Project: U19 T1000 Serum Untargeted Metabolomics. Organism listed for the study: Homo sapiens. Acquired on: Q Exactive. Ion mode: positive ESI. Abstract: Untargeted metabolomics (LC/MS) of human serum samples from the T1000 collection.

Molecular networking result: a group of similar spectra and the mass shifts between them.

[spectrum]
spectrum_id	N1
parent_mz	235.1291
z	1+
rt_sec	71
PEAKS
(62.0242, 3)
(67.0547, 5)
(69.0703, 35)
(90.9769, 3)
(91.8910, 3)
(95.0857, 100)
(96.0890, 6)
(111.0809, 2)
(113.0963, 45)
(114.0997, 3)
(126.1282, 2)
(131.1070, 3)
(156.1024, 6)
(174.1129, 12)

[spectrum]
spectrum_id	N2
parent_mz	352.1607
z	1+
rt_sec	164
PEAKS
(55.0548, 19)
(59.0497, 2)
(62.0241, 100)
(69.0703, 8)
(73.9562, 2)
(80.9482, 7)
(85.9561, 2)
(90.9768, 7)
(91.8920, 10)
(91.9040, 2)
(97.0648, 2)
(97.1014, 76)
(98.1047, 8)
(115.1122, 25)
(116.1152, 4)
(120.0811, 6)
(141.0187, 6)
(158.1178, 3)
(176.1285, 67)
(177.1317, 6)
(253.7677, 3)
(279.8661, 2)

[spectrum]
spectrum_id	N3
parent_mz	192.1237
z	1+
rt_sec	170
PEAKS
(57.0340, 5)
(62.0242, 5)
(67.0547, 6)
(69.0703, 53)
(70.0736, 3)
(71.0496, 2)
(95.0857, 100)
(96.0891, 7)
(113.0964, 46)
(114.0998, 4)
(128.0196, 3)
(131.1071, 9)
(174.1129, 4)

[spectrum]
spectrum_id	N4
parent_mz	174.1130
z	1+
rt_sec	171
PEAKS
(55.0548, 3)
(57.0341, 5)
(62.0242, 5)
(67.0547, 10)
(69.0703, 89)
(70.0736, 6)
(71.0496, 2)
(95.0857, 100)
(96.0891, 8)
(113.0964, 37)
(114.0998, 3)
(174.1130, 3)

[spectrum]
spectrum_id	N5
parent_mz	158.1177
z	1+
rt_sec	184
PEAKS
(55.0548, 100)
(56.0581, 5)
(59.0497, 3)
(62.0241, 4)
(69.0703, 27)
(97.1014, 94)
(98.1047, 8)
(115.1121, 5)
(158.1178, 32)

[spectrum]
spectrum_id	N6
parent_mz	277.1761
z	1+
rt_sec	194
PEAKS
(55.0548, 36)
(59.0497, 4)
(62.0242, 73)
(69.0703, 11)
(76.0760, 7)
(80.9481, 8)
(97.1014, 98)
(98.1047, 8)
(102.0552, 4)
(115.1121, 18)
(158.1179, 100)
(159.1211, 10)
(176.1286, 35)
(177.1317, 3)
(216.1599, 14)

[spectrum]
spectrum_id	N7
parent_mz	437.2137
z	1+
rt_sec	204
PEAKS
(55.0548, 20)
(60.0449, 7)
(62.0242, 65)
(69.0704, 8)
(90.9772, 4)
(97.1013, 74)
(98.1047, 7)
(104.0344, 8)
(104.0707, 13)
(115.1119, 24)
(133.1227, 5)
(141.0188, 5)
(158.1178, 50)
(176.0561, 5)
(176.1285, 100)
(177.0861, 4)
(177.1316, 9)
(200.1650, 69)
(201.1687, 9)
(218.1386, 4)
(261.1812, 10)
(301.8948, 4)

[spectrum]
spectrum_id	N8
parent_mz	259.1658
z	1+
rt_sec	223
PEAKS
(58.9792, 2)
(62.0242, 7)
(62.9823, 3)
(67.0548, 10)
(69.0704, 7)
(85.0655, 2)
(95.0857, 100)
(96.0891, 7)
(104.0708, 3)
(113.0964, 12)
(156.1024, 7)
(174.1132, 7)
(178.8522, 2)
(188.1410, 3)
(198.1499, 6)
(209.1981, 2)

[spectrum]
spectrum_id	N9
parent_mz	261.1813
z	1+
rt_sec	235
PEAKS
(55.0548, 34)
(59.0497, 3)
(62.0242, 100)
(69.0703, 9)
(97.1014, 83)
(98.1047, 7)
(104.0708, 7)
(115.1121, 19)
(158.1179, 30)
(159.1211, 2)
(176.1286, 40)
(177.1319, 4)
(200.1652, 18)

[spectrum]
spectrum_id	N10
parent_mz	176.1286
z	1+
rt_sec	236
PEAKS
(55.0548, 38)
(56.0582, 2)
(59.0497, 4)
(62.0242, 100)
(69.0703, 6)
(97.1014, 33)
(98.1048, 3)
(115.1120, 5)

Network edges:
N6 - N9: 15.9948 (+O)
N7 - N9: 176.0323 (+C6H8O6)
N9 - N10: 85.0527 (+C4H7NO)
N9 - N8: 2.0156 (+H2)
N9 - N5: 103.0636 (+C4H9NO2)
N7 - N2: 85.0530 (+C4H7NO)
N8 - N3: 67.0421 (+C4H5N)
N8 - N4: 85.0528 (+C4H7NO)
N1 - N3: 43.0054 (+CHNO)

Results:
N9: [M+H]+ of Carisoprodol (C12H24N2O4); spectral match. CCCC(C)(COC(N)=O)COC(=O)NC(C)C Stereochemistry is not determined. (Carboxylic acids and derivatives)
N6: C12H25N2O5+; most likely C12H24N2O5 as [M+H]+. No structure assigned. Likely class: Carboxylic acids and derivatives. Confidence 0.94.
N7: C18H33N2O10+; most likely C18H32N2O10 as [M+H]+. No structure assigned. Likely class: Carboxylic acids and derivatives. Confidence 0.93.
N10: Ion formula C8H18NO3+; adduct and structure open. Likely class: Carboxylic acids and derivatives. Co-elutes with N9, which gives this ion as a fragment: possibly formed in the source.
N8: C12H23N2O4+; most likely C12H22N2O4 as [M+H]+. No structure assigned. Likely class: Carboxylic acids and derivatives. Confidence 0.72.
N5: Ion formula C8H16NO2+; adduct and structure open.
N2: C14H26NO9+; most likely C14H25NO9 as [M+H]+. No structure assigned.
N3: Ion formula C8H18NO4+; adduct and structure open.
N4: Ion formula C8H16NO3+; adduct and structure open.
N1: C9H19N2O5+; most likely C9H18N2O5 as [M+H]+. No structure assigned. Likely class: Carboxylic acids and derivatives.
